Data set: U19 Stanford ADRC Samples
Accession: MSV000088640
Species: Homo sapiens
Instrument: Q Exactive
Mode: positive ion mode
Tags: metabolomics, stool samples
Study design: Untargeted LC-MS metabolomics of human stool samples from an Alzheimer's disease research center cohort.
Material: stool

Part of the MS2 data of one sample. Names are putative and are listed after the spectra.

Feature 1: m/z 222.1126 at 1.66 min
222.1127 ... 100 [C12H16NO3+ precursor] | 58.0656 ... 55 [C3H8N+ loss of C9H8O3] | 119.0494 ... 55 [C8H7O+ loss of C4H9NO2] |
178.1230 ... 47 [C11H16NO+ loss of CO2] | 141.9590 ... 35 | 113.9639 ... 28 |
165.0548 ... 23 [C9H9O3+ loss of C3H7N] | 93.0700 ... 19 [C7H9+ loss of C5H7NO3] | 91.0543 ... 18 [C7H7+ loss of C5H9NO3] |
159.9692 ... 16 | 163.0392 ... 13 [C9H7O3+ loss of C3H9N] | 155.9749 ... 11 |
135.0444 ... 11 [C8H7O2+ loss of C4H9NO] | 121.0650 ... 10 [C8H9O+ loss of C4H7NO2] | 200.9730 ... 9 |
156.9829 ... 7 | 59.0735 ... 6 | 179.1265 ... 6 |
177.9566 ... 5 | 60.0812 ... 5 [C3H10N+ loss of C9H6O3] | 79.0545 ... 5 [C6H7+ loss of C6H9NO3] |
120.0526 ... 4 | 108.0445 ... 4 [C6H6NO+ loss of C6H10O2] | 131.9746 ... 3 |
177.0551 ... 3 [C10H9O3+ loss of C2H7N] | 122.0967 ... 3 [C8H12N+ loss of C4H4O3] | 135.0805 ... 3 [C9H11O+ loss of C3H5NO2] |
111.9686 ... 3 | 205.0863 ... 3 [C12H13O3+ loss of NH3] | 107.0494 ... 3 [C7H7O+ loss of C5H9NO2] |
59.0690 ... 3 | 182.9624 ... 3 | 85.0649 ... 3 [C5H9O+ loss of C7H7NO2] |
121.1017 ... 3 [C9H13+ loss of C3H3NO3] | 205.1220 ... 3 | 205.0972 ... 2
Feature 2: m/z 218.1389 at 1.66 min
183.1020 ... 100 [C10H15O3+ loss of H2O + NH3] | 99.0442 ... 28 [C5H7O2+ loss of C5H13NO2] | 165.0912 ... 26 [C10H13O2+ loss of 2 H2O + NH3] |
184.1053 ... 13 | 155.1068 ... 12 [C9H15O2+ loss of CH5NO2] | 123.0807 ... 7 [C8H11O+ loss of C2H9NO3] |
137.0965 ... 7 [C9H13O+ loss of CH7NO3] | 127.0757 ... 6 [C7H11O2+ loss of C3H9NO2] | 141.0913 ... 5 [C8H13O2+ loss of C2H7NO2]
Feature 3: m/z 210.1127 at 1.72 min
210.1127 ... 100 [C11H16NO3+ precursor] | 96.0444 ... 36 [C5H6NO+ loss of C6H10O2] | 149.0599 ... 17 [C9H9O2+ loss of C2H7NO] |
105.0336 ... 11 [C7H5O+ loss of C4H11NO2] | 193.1340 ... 7 | 69.0703 ... 5 [C5H9+ loss of C6H7NO3] |
151.1233 ... 5 | 87.0442 ... 4 [C4H7O2+ loss of C7H9NO] | 192.1024 ... 4 [C11H14NO2+ loss of H2O] |
165.0547 ... 4 [C9H9O3+ loss of C2H7N] | 105.0701 ... 3 [C8H9+ loss of C3H7NO3] | 151.1119 ... 3 [C10H15O+ loss of CHNO2] |
193.9306 ... 3 | 99.0441 ... 3 [C5H7O2+ loss of C6H9NO] | 95.0605 ... 3 |
109.0650 ... 3 [C7H9O+ loss of C4H7NO2] | 151.0392 ... 3 [C8H7O3+ loss of C3H9N] | 95.0855 ... 3 [C7H11+ loss of C4H5NO3] |
123.0807 ... 3 [C8H11O+ loss of C3H5NO2] | 193.1233 ... 2 | 133.1015 ... 2 [C10H13+ loss of CH3NO3] |
73.0288 ... 2 [C3H5O2+ loss of C8H11NO] | 70.0655 ... 2 [C4H8N+ loss of C7H8O3] | 175.1122 ... 2 |
165.0910 ... 2 [C10H13O2+ loss of CH3NO] | 151.0869 ... 2 | 95.0492 ... 2 [C6H7O+ loss of C5H9NO2] |
55.0184 ... 2 [C3H3O+ loss of C8H13NO2] | 167.0704 ... 2 [C9H11O3+ loss of C2H5N] | 93.0699 ... 2 [C7H9+ loss of C4H7NO3] |
91.0542 ... 2 [C7H7+ loss of C4H9NO3] | 110.0602 ... 2 [C6H8NO+ loss of C5H8O2] | 73.0651 ... 2 [C4H9O+ loss of C7H7NO2] |
165.1274 ... 2 | 153.0910 ... 2 [C9H13O2+ loss of C2H3NO] | 193.0865 ... 2 [C11H13O3+ loss of NH3]
Feature 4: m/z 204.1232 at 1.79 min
123.0807 ... 100 [C8H11O+ loss of CH7NO3] | 151.0755 ... 55 [C9H11O2+ loss of 2 H2O + NH3] | 169.0862 ... 45 [C9H13O3+ loss of H2O + NH3] |
187.0968 ... 33 [C9H15O4+ loss of NH3] | 109.0650 ... 26 [C7H9O+ loss of C2H9NO3] | 81.0701 ... 21 [C6H9+ loss of C3H9NO4] |
95.0856 ... 20 [C7H11+ loss of C2H7NO4] | 141.0913 ... 20 [C8H13O2+ loss of CH5NO2] | 105.0701 ... 10 [C8H9+ loss of CH9NO4] |
79.0544 ... 9 [C6H7+ loss of C3H11NO4] | 125.0965 ... 7 [C8H13O+ loss of CH5NO3] | 163.9404 ... 6 |
170.0894 ... 5 | 127.0755 ... 5 [C7H11O2+ loss of C2H7NO2] | 67.0546 ... 5 [C5H7+ loss of C4H11NO4] |
124.0842 ... 5 | 189.1125 ... 5 | 93.0700 ... 5 [C7H9+ loss of C2H9NO4] |
97.0649 ... 5 [C6H9O+ loss of C3H9NO3] | 152.0787 ... 5 | 60.0449 ... 4
Feature 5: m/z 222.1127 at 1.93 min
222.1126 ... 100 [C12H16NO3+ precursor] | 58.0656 ... 56 [C3H8N+ loss of C9H8O3] | 178.1230 ... 54 [C11H16NO+ loss of CO2] |
119.0494 ... 50 [C8H7O+ loss of C4H9NO2] | 141.9589 ... 33 | 113.9639 ... 30 |
165.0548 ... 23 [C9H9O3+ loss of C3H7N] | 93.0700 ... 18 [C7H9+ loss of C5H7NO3] | 135.0444 ... 18 [C8H7O2+ loss of C4H9NO] |
159.9694 ... 17 | 91.0542 ... 15 [C7H7+ loss of C5H9NO3] | 121.0650 ... 15 [C8H9O+ loss of C4H7NO2] |
86.0966 ... 13 [C5H12N+ loss of C7H4O3] | 155.9748 ... 12 | 206.1540 ... 11 |
163.0390 ... 11 [C9H7O3+ loss of C3H9N] | 179.1260 ... 11 | 200.9729 ... 10 |
60.0812 ... 7 [C3H10N+ loss of C9H6O3] | 79.0543 ... 7 [C6H7+ loss of C6H9NO3] | 177.9569 ... 7 |
136.0760 ... 7 [C8H10NO+ loss of C4H6O2] | 204.1386 ... 7 | 137.9644 ... 7 |
59.0734 ... 6 | 120.0528 ... 5 | 156.9825 ... 5 |
81.0700 ... 4 [C6H9+ loss of C6H7NO3] | 135.0807 ... 4 [C9H11O+ loss of C3H5NO2] | 123.0806 ... 4 [C8H11O+ loss of C4H5NO2] |
87.0443 ... 4 [C4H7O2+ loss of C8H9NO] | 188.1436 ... 4 | 149.0239 ... 4 [C8H5O3+ loss of C4H11N] |
205.1228 ... 4 | 121.1013 ... 4 [C9H13+ loss of C3H3NO3] | 187.1331 ... 4
Feature 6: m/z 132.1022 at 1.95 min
86.0965 ... 100 [C5H12N+ loss of CH2O2] | 72.9374 ... 13 | 121.9663 ... 10 |
113.9639 ... 10 | 62.9294 ... 8 | 87.0998 ... 6 |
132.1022 ... 5 [C6H14NO2+ precursor] | 90.9477 ... 5 | 69.0702 ... 4 [C5H9+ loss of CH5NO2]
Feature 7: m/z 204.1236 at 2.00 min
169.0861 ... 100 [C9H13O3+ loss of H2O + NH3] | 123.0808 ... 89 [C8H11O+ loss of CH7NO3] | 109.0650 ... 81 [C7H9O+ loss of C2H9NO3] |
141.0914 ... 56 [C8H13O2+ loss of CH5NO2] | 187.0974 ... 45 [C9H15O4+ loss of NH3] | 151.0756 ... 30 [C9H11O2+ loss of 2 H2O + NH3] |
95.0857 ... 25 [C7H11+ loss of C2H7NO4] | 81.0702 ... 22 [C6H9+ loss of C3H9NO4] | 163.9406 ... 19 |
187.0873 ... 18 | 127.0758 ... 17 [C7H11O2+ loss of C2H7NO2] | 111.0444 ... 15 [C6H7O2+ loss of C3H11NO2] |
125.0965 ... 13 [C8H13O+ loss of CH5NO3] | 170.0896 ... 13 | 101.0600 ... 12 [C5H9O2+ loss of C4H9NO2] |
97.0650 ... 11 [C6H9O+ loss of C3H9NO3] | 138.0554 ... 11 | 93.0701 ... 10 [C7H9+ loss of C2H9NO4] |
189.1130 ... 9 | 69.0339 ... 9 [C4H5O+ loss of C5H13NO3] | 97.1014 ... 8 [C7H13+ loss of C2H5NO4] |
159.0915 ... 8 | 144.0659 ... 8 | 102.0553 ... 8 |
128.9511 ... 8 | 76.0760 ... 7 | 160.0766 ... 7 |
146.0969 ... 7 | 84.0446 ... 7 | 86.0602 ... 7 |
91.8904 ... 7 | 91.0546 ... 7 [C7H7+ loss of C2H11NO4] | 145.0649 ... 7 |
81.0338 ... 7 [C5H5O+ loss of C4H13NO3] | 185.1178 ... 6 | 121.0652 ... 6 [C8H9O+ loss of CH9NO3]
Feature 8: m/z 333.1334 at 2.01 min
167.0705 ... 100 [C9H11O3+ loss of C9H10O3] | 137.0601 ... 97 [C8H9O2+ loss of C10H12O4] | 149.0600 ... 11 |
168.0739 ... 10 | 138.0634 ... 8
Feature 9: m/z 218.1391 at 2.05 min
183.1020 ... 100 [C10H15O3+ loss of H2O + NH3] | 200.1286 ... 35 [C10H18NO3+ loss of H2O] | 165.0913 ... 34 [C10H13O2+ loss of 2 H2O + NH3] |
144.0811 ... 33 | 99.0442 ... 30 [C5H7O2+ loss of C5H13NO2] | 139.0757 ... 23 [C8H11O2+ loss of C2H9NO2] |
167.0706 ... 17 | 155.1069 ... 17 [C9H15O2+ loss of CH5NO2] | 182.1180 ... 16 [C10H16NO2+ loss of 2 H2O] |
123.0807 ... 16 [C8H11O+ loss of C2H9NO3] | 145.0845 ... 15 | 137.0965 ... 12 [C9H13O+ loss of CH7NO3] |
184.1053 ... 12 | 127.0757 ... 10 [C7H11O2+ loss of C3H9NO2] | 84.0810 ... 9 [C5H10N+ loss of C5H10O4] |
86.0967 ... 9 [C5H12N+ loss of C5H8O4] | 201.1127 ... 8 [C10H17O4+ loss of NH3] | 97.0649 ... 7 [C6H9O+ loss of C4H11NO3] |
111.0807 ... 7 [C7H11O+ loss of C3H9NO3] | 141.0914 ... 7 [C8H13O2+ loss of C2H7NO2] | 146.1180 ... 6 [C7H16NO2+ loss of C3H4O2] |
169.0134 ... 6 | 93.0700 ... 6 [C7H9+ loss of C3H11NO4] | 125.0599 ... 5 [C7H9O2+ loss of C3H11NO2] |
119.0857 ... 5 [C9H11+ loss of CH9NO4] | 95.0857 ... 5 [C7H11+ loss of C3H9NO4] | 167.1068 ... 5 |
201.1033 ... 5 | 107.0857 ... 5 [C8H11+ loss of C2H9NO4] | 147.0809 ... 4 [C10H11O+ loss of H9NO3] |
81.0701 ... 4 [C6H9+ loss of C4H11NO4] | 149.0965 ... 4
Feature 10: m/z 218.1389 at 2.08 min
139.0758 ... 100 [C8H11O2+ loss of C2H9NO2] | 167.0705 ... 80 | 111.0807 ... 10 [C7H11O+ loss of C3H9NO3] |
185.0813 ... 10 | 140.0791 ... 10 | 168.0738 ... 9 |
93.0700 ... 7 [C7H9+ loss of C3H11NO4] | 178.1229 ... 6 | 58.0656 ... 6 |
119.0494 ... 5 [C8H7O+ loss of C2H13NO3] | 121.0651 ... 4 [C8H9O+ loss of C2H11NO3]
Feature 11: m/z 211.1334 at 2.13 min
99.0442 ... 100 [C5H7O2+ loss of C7H12O] | 95.0492 ... 51 [C6H7O+ loss of C6H12O2] | 169.1225 ... 26 [C10H17O2+ loss of C2H2O] |
109.0650 ... 22 [C7H9O+ loss of C5H10O2] | 193.1339 ... 17 | 135.0807 ... 15 [C9H11O+ loss of C3H8O2] |
153.0912 ... 14 [C9H13O2+ loss of C3H6O] | 151.1120 ... 12 [C10H15O+ loss of C2H4O2] | 71.0494 ... 10 [C4H7O+ loss of C8H12O2] |
133.1014 ... 7 [C10H13+ loss of C2H6O3] | 93.0699 ... 7 [C7H9+ loss of C5H10O3] | 211.1325 ... 5 [C12H19O3+ precursor] |
100.0475 ... 5 | 149.0599 ... 5 [C9H9O2+ loss of C3H10O] | 107.0857 ... 4 [C8H11+ loss of C4H8O3] |
95.0856 ... 4 [C7H11+ loss of C5H8O3]
Feature 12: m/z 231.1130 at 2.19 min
158.0966 ... 100 [C11H12N+ loss of C2H3NO2] | 188.0710 ... 32 [C11H10NO2+ loss of C2H5N] | 214.0866 ... 29 [C13H12NO2+ loss of NH3] |
231.1130 ... 18 [C13H15N2O2+ precursor] | 168.0810 ... 17 [C12H10N+ loss of CH5NO2] | 130.0655 ... 16 [C9H8N+ indolylmethyl (quinolinium)] |
159.0998 ... 13 | 146.0603 ... 11 [C9H8NO+ loss of C4H7NO] | 144.0811 ... 6 [C10H10N+ loss of C3H5NO2] |
154.0653 ... 6 [C11H8N+ loss of C2H7NO2] | 74.0239 ... 6 [C2H4NO2+ loss of C11H11N] | 189.0744 ... 4 |
215.0900 ... 4
Feature 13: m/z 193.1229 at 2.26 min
59.0496 ... 100 [C3H7O+ loss of C9H10O] | 135.0444 ... 43 [C8H7O2+ loss of C4H10] | 135.0807 ... 31 [C9H11O+ loss of C3H6O] |
107.9600 ... 28 | 109.9589 ... 18 | 58.0656 ... 16 |
133.1015 ... 16 [C10H13+ loss of C2H4O2] | 170.9733 ... 16 | 151.9498 ... 13 |
89.0599 ... 11 | 133.0651 ... 9 [C9H9O+ loss of C3H8O] | 91.0544 ... 9 [C7H7+ loss of C5H10O2] |
105.0700 ... 8 [C8H9+ loss of C4H8O2] | 141.9708 ... 7 | 153.9486 ... 6 |
108.9612 ... 6 | 87.0443 ... 6 [C4H7O2+ loss of C8H10] | 107.0858 ... 6 [C8H11+ loss of C4H6O2] |
101.0599 ... 6 [C5H9O2+ loss of C7H8] | 93.0700 ... 5 [C7H9+ loss of C5H8O2] | 169.9604 ... 5 |
147.0806 ... 5 [C10H11O+ loss of C2H6O] | 57.0340 ... 5 [C3H5O+ loss of C9H12O] | 148.0759 ... 4 |
176.1073 ... 4 | 176.0712 ... 4
Feature 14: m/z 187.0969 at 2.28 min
123.0807 ... 100 [C8H11O+ loss of CH2O2 + H2O] | 151.0756 ... 37 [C9H11O2+ loss of 2 H2O] | 95.0856 ... 30 [C7H11+ loss of C2H4O4] |
169.0862 ... 17 [C9H13O3+ loss of H2O] | 81.0701 ... 16 [C6H9+ loss of C3H6O4] | 105.0701 ... 12 [C8H9+ loss of CH6O4] |
141.0914 ... 10 [C8H13O2+ loss of CH2O2] | 138.0918 ... 10 | 124.0841 ... 9 |
79.0545 ... 9 [C6H7+ loss of C3H8O4] | 187.0969 ... 7 [C9H15O4+ precursor] | 170.1178 ... 5 |
110.0966 ... 4 | 152.0789 ... 4
Feature 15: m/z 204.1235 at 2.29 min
123.0807 ... 100 [C8H11O+ loss of CH7NO3] | 151.0757 ... 87 [C9H11O2+ loss of 2 H2O + NH3] | 187.0970 ... 77 [C9H15O4+ loss of NH3] |
169.0862 ... 73 [C9H13O3+ loss of H2O + NH3] | 141.0914 ... 23 [C8H13O2+ loss of CH5NO2] | 95.0856 ... 16 [C7H11+ loss of C2H7NO4] |
81.0701 ... 13 [C6H9+ loss of C3H9NO4] | 124.0841 ... 10 | 188.1003 ... 9 |
105.0701 ... 8 [C8H9+ loss of CH9NO4] | 152.0789 ... 8 | 109.0650 ... 8 [C7H9O+ loss of C2H9NO3] |
170.0895 ... 7 | 79.0545 ... 5 [C6H7+ loss of C3H11NO4]
Feature 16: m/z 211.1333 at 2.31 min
99.0442 ... 100 [C5H7O2+ loss of C7H12O] | 95.0493 ... 40 [C6H7O+ loss of C6H12O2] | 169.1226 ... 26 [C10H17O2+ loss of C2H2O] |
109.0650 ... 23 [C7H9O+ loss of C5H10O2] | 153.0912 ... 15 [C9H13O2+ loss of C3H6O] | 135.0808 ... 14 [C9H11O+ loss of C3H8O2] |
151.1120 ... 12 [C10H15O+ loss of C2H4O2] | 71.0495 ... 11 [C4H7O+ loss of C8H12O2] | 133.1015 ... 7 [C10H13+ loss of C2H6O3] |
211.1333 ... 5 [C12H19O3+ precursor] | 93.0700 ... 5 [C7H9+ loss of C5H10O3] | 100.0475 ... 5
Feature 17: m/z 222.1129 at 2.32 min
222.1127 ... 100 [C12H16NO3+ precursor] | 58.0656 ... 61 [C3H8N+ loss of C9H8O3] | 178.1230 ... 57 [C11H16NO+ loss of CO2] |
141.9589 ... 56 | 119.0494 ... 56 [C8H7O+ loss of C4H9NO2] | 113.9640 ... 49 |
159.9693 ... 38 | 165.0549 ... 29 [C9H9O3+ loss of C3H7N] | 93.0700 ... 21 [C7H9+ loss of C5H7NO3] |
105.0701 ... 18 [C8H9+ loss of C4H7NO3] | 91.0543 ... 18 [C7H7+ loss of C5H9NO3] | 135.0443 ... 16 [C8H7O2+ loss of C4H9NO] |
121.0650 ... 15 [C8H9O+ loss of C4H7NO2] | 163.0391 ... 15 [C9H7O3+ loss of C3H9N] | 118.0325 ... 11 |
123.0807 ... 11 [C8H11O+ loss of C4H5NO2] | 155.9749 ... 9 | 200.9728 ... 8 |
79.0545 ... 7 [C6H7+ loss of C6H9NO3] | 137.0966 ... 7 [C9H13O+ loss of C3H3NO2] | 131.9748 ... 7 |
179.1264 ... 6 | 205.1227 ... 6 | 101.0600 ... 6 [C5H9O2+ loss of C7H7NO] |
60.0813 ... 6 [C3H10N+ loss of C9H6O3] | 120.0529 ... 6 | 182.9859 ... 6 |
151.0758 ... 6 [C9H11O2+ loss of C3H5NO] | 59.0735 ... 5 | 163.0758 ... 5 [C10H11O2+ loss of C2H5NO] |
206.1179 ... 5 | 163.1119 ... 5 [C11H15O+ loss of CHNO2] | 204.1022 ... 5 [C12H14NO2+ loss of H2O] |
159.0805 ... 5 [C11H11O+ loss of CH5NO2] | 165.0913 ... 5 [C10H13O2+ loss of C2H3NO] | 83.0493 ... 5 [C5H7O+ loss of C7H9NO2]
Feature 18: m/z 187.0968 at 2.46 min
123.0806 ... 100 [C8H11O+ loss of CH2O2 + H2O] | 95.0856 ... 39 [C7H11+ loss of C2H4O4] | 81.0700 ... 28 [C6H9+ loss of C3H6O4] |
151.0755 ... 20 [C9H11O2+ loss of 2 H2O] | 141.0913 ... 17 [C8H13O2+ loss of CH2O2] | 79.0544 ... 15 [C6H7+ loss of C3H8O4] |
105.0700 ... 12 [C8H9+ loss of CH6O4] | 124.0840 ... 10 | 187.0968 ... 8 [C9H15O4+ precursor] |
169.0860 ... 7 [C9H13O3+ loss of H2O]

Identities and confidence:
1 (222.1126): The ion is C12H16NO3+.
2 (218.1389): C10H20NO4+; most likely C10H16O4 as [M+NH4]+. No structure assigned.
Structure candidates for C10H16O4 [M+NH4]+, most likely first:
- 18% 6,9-dioxo-decanoic acid, CC(=O)CCC(=O)CCCCC(=O)O
- 82% other
3 (210.1127): The ion is C11H16NO3+.
4 (204.1232): The ion is C9H18NO4+.
5 (222.1127): The ion is C12H16NO3+.
6 (132.1022): C6H14NO2+; most likely C6H13NO2 as [M+H]+. No structure assigned. Class: Carboxylic acids and derivatives.
Structure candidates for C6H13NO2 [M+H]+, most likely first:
- 32% Leucine, CC(C)CC(N)C(=O)O
- 13% Isoleucine, CCC(C)C(N)C(=O)O
- 55% other
7 (204.1236): C9H18NO4+; most likely C9H14O4 as [M+NH4]+. No structure assigned.
8 (333.1334): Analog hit: Epiafzelechin Trimethyl Ether | COc1ccc(C2Oc3cc(OC)cc(OC)c3CC2O)cc1 | [M+H]+ | delta +15.9949 | +O. (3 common, 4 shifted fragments) Ion C18H21O6+, neutral C18H20O6. Treat the relationship as a lead only.
9 (218.1391): The ion is C10H20NO4+.
10 (218.1389): C10H20NO4+; most likely C10H16O4 as [M+NH4]+. No structure assigned.
11 (211.1334): The ion is C12H19O3+.
12 (231.1130): Neutral formula C13H14N2O2 ([M+H]+); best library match Tetrahydroharman-3-carboxylic acid, SMILES OC(=O)C1Cc2c([nH]c3ccccc23)C(C)N1. Belongs to Alkaloids and derivatives / Harmala alkaloids.
13 (193.1229): The ion is C12H17O2+.
Structure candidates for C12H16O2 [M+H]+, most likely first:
- 18% 4-Methyl-2-(1-phenylethyl)-1,3-dioxolane, CC1COC(C(C)c2ccccc2)O1
- 82% other
14 (187.0969): The ion is C9H15O4+. Possibly an in-source product of 15.
15 (204.1235): The ion is C9H18NO4+.
16 (211.1333): The ion is C12H19O3+.
17 (222.1129): The ion is C12H16NO3+.
18 (187.0968): The ion is C9H15O4+.
